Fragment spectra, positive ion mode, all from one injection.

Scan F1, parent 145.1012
145.101:100[C11H13+ precursor] 117.070:28[C9H9+] 122.019:25 121.966:16 105.070:12[C8H9+] 91.054:10[C7H7+] 130.078:7[C10H10+•] 143.086:4 67.055:4[C5H7+] 62.930:4 84.960:3 115.054:1[C9H7+] 103.054:1[C8H7+] 103.956:1 79.055:1[C6H7+] 118.066:1 72.081:1
ID: Ion formula C11H13+; adduct and structure open. RT = 213 s.
Candidates for C11H14O [M+H-H2O]+, with the chance of each: 4-methyl-1,2,3,4-tetrahydronaphthalen-1-ol, CC1CCC(O)c2ccccc21 (4%); 1-methyl-3,4-dihydro-2H-naphthalen-1-ol, CC1(O)CCCc2ccccc21 (4%); 2,2-dimethyl-1,3-dihydroinden-1-ol, CC1(C)Cc2ccccc2C1O (3%); none of these (89%)

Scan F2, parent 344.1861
118.086:100[C5H12NO2+] 227.107:47[C15H15O2+] 101.060:26[C5H9O2+] 135.044:12[C8H7O2+] 100.076:7[C5H10NO+] 123.044:5[C7H7O2+] 228.111:3
ID: Ion formula probably C20H26NO4+. RT = 213 s

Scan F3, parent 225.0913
225.092:100[C15H13O2+ precursor] 147.044:21[C9H7O2+] 115.054:17[C9H7+] 197.097:13[C14H13O+] 91.054:10[C7H7+] 169.101:8[C13H13+] 179.086:8[C14H11+] 183.117:7 155.086:6[C12H11+] 207.138:6 81.034:4[C5H5O+] 182.073:3[C13H10O+•] 109.101:3 93.070:3[C7H9+] 123.044:3[C7H7O2+] 95.086:3 119.086:3 157.101:2 197.132:2 179.105:2 145.101:2 161.096:2
ID: Ion formula C15H13O2+; adduct and structure open. RT = 217 s

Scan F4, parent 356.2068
238.181:100[C14H24NO2+] 220.170:22[C14H22NO+] 226.181:19[C13H24NO2+] 153.091:14[C9H13O2+] 308.186:13[C17H26NO4+] 293.139:12[C16H21O5+] 181.042:8 81.070:8[C6H9+] 209.037:7 239.184:7 95.086:7[C7H11+] 208.170:6[C13H22NO+] 191.144:6[C13H19O+] 275.164:6[C17H23O3+] 221.153:5[C14H21O2+] 121.101:3
ID: Ion formula probably C18H30NO6+. RT = 218 s

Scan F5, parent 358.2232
358.223:100[C18H32NO6+ precursor] 340.212:99[C18H30NO5+] 128.071:65[C6H10NO2+] 322.202:56[C18H28NO4+] 146.081:37[C6H12NO3+] 110.060:24[C6H8NO+] 111.044:20[C6H7O2+] 149.133:14[C11H17+] 95.086:12[C7H11+] 83.086:7[C6H11+] 82.066:7[C5H8N+] 107.086:7[C8H11+] 67.055:6[C5H7+] 83.049:6[C5H7O+] 81.070:6[C6H9+] 276.195:6[C17H26NO2+] 167.144:6[C11H19O+] 69.070:6[C5H9+] 55.055:6[C4H7+] 294.206:6[C17H28NO3+] 317.135:5 239.185:5
ID: Ion formula probably C18H32NO6+. This ion alone may not settle the call. RT = 219 s

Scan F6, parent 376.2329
340.213:100[C18H30NO5+] 358.224:81[C18H32NO6+] 128.071:49[C6H10NO2+] 322.202:37[C18H28NO4+] 146.081:31[C6H12NO3+] 335.063:26 110.060:18[C6H8NO+] 111.044:17[C6H7O2+] 149.133:17[C11H17+] 359.225:9 95.086:7[C7H11+] 206.118:6[C12H16NO2+] 107.086:6[C8H11+] 359.129:6 84.045:6[C4H6NO+] 252.055:5 157.102:5[C12H13+] 198.160:4 109.102:4 82.066:4 55.055:4
ID: Likely formula C18H33NO7 ([M+H]+, ion C18H34NO7+). RT = 219 s

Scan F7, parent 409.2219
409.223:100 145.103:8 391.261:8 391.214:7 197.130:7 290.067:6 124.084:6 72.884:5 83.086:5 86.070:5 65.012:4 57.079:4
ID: Not annotated. RT = 220 s

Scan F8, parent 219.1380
219.138:100[C14H19O2+ precursor] 159.117:62[C12H15+] 173.133:40[C13H17+] 201.128:40[C14H17O+] 131.086:25[C10H11+] 145.101:23[C11H13+] 117.070:21[C9H9+] 183.117:20[C14H15+] 191.143:19[C13H19O+] 105.070:17[C8H9+] 119.086:16[C9H11+] 157.101:15[C12H13+] 107.086:15[C8H11+] 81.070:14[C6H9+] 135.081:14[C9H11O+] 91.054:13[C7H7+] 93.070:9[C7H9+] 173.097:8[C12H13O+] 95.086:7[C7H11+] 159.081:7[C11H11O+] 123.081:6[C8H11O+] 79.055:6[C6H7+]
ID: Ion formula C14H19O2+; adduct and structure open. RT = 223 s

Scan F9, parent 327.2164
202.084:100 148.073:25 291.196:25[C18H27O3+] 81.070:12[C6H9+] 123.081:10[C8H11O+] 249.165:10 93.070:9[C7H9+] 327.217:9[C18H31O5+ precursor] 149.097:7[C10H13O+] 95.086:5[C7H11+] 69.070:4[C5H9+] 203.088:4 273.186:4[C18H25O2+] 267.175:4 67.055:4 79.054:4 105.070:4 115.037:4 125.097:3 235.131:3 309.205:3 57.034:3
ID: Ion formula C18H31O5+; adduct and structure open. RT = 223 s

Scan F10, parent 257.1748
193.159:100[C13H21O+] 221.154:61[C14H21O2+] 97.065:32[C6H9O+] 239.163:24 79.055:20[C6H7+] 113.060:19[C6H9O2+] 71.086:16[C5H11+] 99.081:16[C6H11O+] 127.112:16[C8H15O+] 125.060:15[C7H9O2+] 95.086:14[C7H11+] 140.069:14 161.133:13[C12H17+] 211.149:13 175.148:12[C13H19+] 119.086:12[C9H11+] 123.081:11[C8H11O+] 194.162:10 109.101:9[C8H13+] 105.070:9[C8H9+] 81.070:8[C6H9+] 155.107:8[C9H15O2+]
ID: Ion formula C14H25O4+; adduct and structure open. RT = 225 s

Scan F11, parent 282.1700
185.133:100[C14H17+] 237.165:93 95.086:77[C7H11+] 81.070:72[C6H9+] 107.086:70[C8H11+] 145.102:67[C11H13+] 171.117:61[C13H15+] 211.148:60 133.102:56[C10H13+] 131.086:55[C10H11+] 197.133:55 159.117:54[C12H15+] 189.091:50[C12H13O2+] 93.070:50[C7H9+] 157.102:50[C12H13+] 173.133:48[C13H17+] 239.180:46 225.164:44 143.086:43[C11H11+] 85.065:42[C5H9O+] 119.086:39[C9H11+] 147.117:26[C11H15+]
ID: Likely formula C15H20O4 ([M+NH4]+, ion C15H24NO4+). RT = 241 s

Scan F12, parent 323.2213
173.133:100[C13H17+] 259.206:100[C18H27O+] 241.196:36[C18H25+] 231.174:29 305.213:28 95.086:25[C7H11+] 121.101:24[C9H13+] 259.170:20[C17H23O2+] 175.112:19[C12H15O+] 305.174:18 157.102:18[C12H13+] 145.101:16[C11H13+] 159.117:16[C12H15+] 161.133:14[C12H17+] 185.132:14 287.201:13[C19H27O2+] 81.070:13[C6H9+] 93.070:13[C7H9+] 107.086:13[C8H11+] 213.164:12[C16H21+] 119.086:11[C9H11+] 109.102:11[C8H13+]
ID: Ion formula C19H31O4+; adduct and structure open. RT = 243 s

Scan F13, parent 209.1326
209.133:100[C16H17+ precursor] 167.086:55[C13H11+] 181.101:16[C14H13+] 194.109:12[C15H14+•] 180.094:9[C14H12+•] 179.086:7[C14H11+] 149.060:7 84.960:6 165.070:6[C13H9+] 56.965:3 149.096:3 93.070:3[C7H9+] 191.107:3 163.112:2 145.102:2[C11H13+] 131.086:2 121.065:2 107.086:2 81.070:2 153.070:2 95.049:2
ID: Ion formula C16H17+; adduct and structure open. RT = 247 s

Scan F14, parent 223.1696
223.170:100[C14H23O2+ precursor] 93.070:21[C7H9+] 79.055:19[C6H7+] 177.164:16[C13H21+] 107.086:14[C8H11+] 81.070:13[C6H9+] 95.086:13[C7H11+] 83.049:12[C5H7O+] 111.044:11[C6H7O2+] 67.055:11[C5H7+] 55.055:8[C4H7+] 163.148:7[C12H19+] 121.101:7[C9H13+] 181.101:6 109.102:6[C8H13+] 121.065:5[C8H9O+] 69.070:5[C5H9+] 205.158:3[C14H21O+] 135.080:3[C9H11O+] 91.054:3[C7H7+] 205.123:2 107.049:2[C7H7O+]
ID: Ion formula C14H23O2+; adduct and structure open. RT = 247 s

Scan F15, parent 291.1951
291.195:100[C18H27O3+ precursor] 273.185:47[C18H25O2+] 133.101:20[C10H13+] 95.086:20[C7H11+] 81.070:20[C6H9+] 93.070:17[C7H9+] 67.055:17[C5H7+] 107.085:17[C8H11+] 109.102:17[C8H13+] 145.101:16[C11H13+] 105.070:16[C8H9+] 171.118:14[C13H15+] 177.092:14 149.097:13[C10H13O+] 175.112:13 131.086:13[C10H11+] 147.117:13[C11H15+] 245.191:12[C17H25O+] 119.086:12[C9H11+] 255.176:12 147.081:12[C10H11O+] 161.097:11[C11H13O+]
ID: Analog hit: FA 18:2;O3 | [M+H-2H2O]+ | delta -2.0157 | -H2. That gives C18H27O3+. Treat the relationship as a lead only. RT = 247 s

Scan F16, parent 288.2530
270.243:100[C16H32NO2+] 252.233:71[C16H30NO+] 288.253:48[C16H34NO3+ precursor] 109.102:34[C8H13+] 95.086:26[C7H11+] 81.070:19[C6H9+] 241.196:19 69.070:17[C5H9+] 133.101:17[C10H13+] 121.101:17[C9H13+] 243.211:16 93.070:16[C7H9+] 147.117:15[C11H15+] 159.117:14 107.086:14[C8H11+] 135.117:14[C10H15+] 185.133:13 161.133:13 271.205:12 83.086:11[C6H11+] 145.101:11[C11H13+] 105.070:11[C8H9+]
ID: Likely formula C16H33NO3 ([M+H]+, ion C16H34NO3+). RT = 248 s

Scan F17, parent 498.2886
75.027:100[C3H7S+] 462.268:94[C26H40NO4S+] 126.022:93[C2H8NO3S+] 337.253:89[C24H33O+] 209.133:61[C16H17+] 319.243:49[C24H31+] 227.144:46[C16H19O+] 409.275:44 427.289:33[C24H43O4S+] 335.238:32[C24H31O+] 255.211:30[C19H27+] 92.053:28[C3H10NS+] 159.117:27[C12H15+] 199.148:27[C15H19+] 157.102:25[C12H13+] 95.086:23[C7H11+] 145.101:23[C11H13+] 391.265:21 107.086:21[C8H11+] 105.070:21[C8H9+] 426.285:20[C23H40NO6+] 211.149:20[C16H19+]
ID: Ion formula C26H44NO6S+; adduct and structure open. RT = 249 s

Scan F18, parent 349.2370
349.239:100[C21H33O4+ precursor] 313.216:74[C21H29O2+] 331.228:71[C21H31O3+] 257.190:57 147.117:53[C11H15+] 107.086:50[C8H11+] 331.190:45 171.117:44[C13H15+] 81.070:40[C6H9+] 95.086:39[C7H11+] 145.102:39[C11H13+] 295.206:39[C21H27O+] 285.185:38 105.070:37[C8H9+] 159.117:34[C12H15+] 303.198:34 109.101:29[C8H13+] 93.070:28[C7H9+] 131.086:27[C10H11+] 85.065:26[C5H9O+] 133.101:26[C10H13+] 121.101:23[C9H13+]
ID: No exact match. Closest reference: Alfaxalone, CC(=O)C1CCC2C3CCC4CC(O)CCC4(C)C3C(=O)CC12C ([M+H]+ 333.2424), shifted by +15.9949 (+O). So [M+H]+ of C21H32O4. The scaffold is a hypothesis. RT = 256 s

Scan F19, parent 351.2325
351.234:100[C24H31O2+ precursor] 305.227:42[C23H29+] 333.222:22[C24H29O+] 159.117:17[C12H15+] 211.149:12[C16H19+] 243.138:12[C16H19O2+] 199.148:12[C15H19+] 209.133:10[C16H17+] 195.117:10[C15H15+] 223.148:9[C17H19+] 95.086:9[C7H11+] 197.133:8[C15H17+] 269.155:7 306.230:6 109.101:6[C8H13+] 107.086:5[C8H11+] 93.070:5[C7H9+] 145.102:5[C11H13+] 147.117:5[C11H15+] 241.123:5[C16H17O2+] 251.180:5[C19H23+] 81.070:5[C6H9+]
ID: Ion formula C24H31O2+; adduct and structure open. RT = 262 s

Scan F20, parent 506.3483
100.076:100[C5H10NO+] 118.086:29[C5H12NO2+] 488.337:25[C29H46NO5+] 335.237:18 506.356:11 470.328:11[C29H44NO4+] 317.226:11 101.060:10[C5H9O2+] 353.249:8 452.318:6[C29H42NO3+] 336.242:4 227.144:4 93.070:3
ID: Likely formula C29H47NO6 ([M+H]+, ion C29H48NO6+). Likely class: Steroids and steroid derivatives. RT = 262 s

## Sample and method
Species: Rattus norvegicus
Mass spectrometer: Q Exactive
Preparation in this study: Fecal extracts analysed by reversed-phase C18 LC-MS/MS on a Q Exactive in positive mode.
Sample: treatment: prebiotic diet; setting: chronic disruption of rhythms; material: feces
Title: ONR Primary - Rat - fecal
Keywords: ONR, Stool, metabolomics, sleep, GNPS
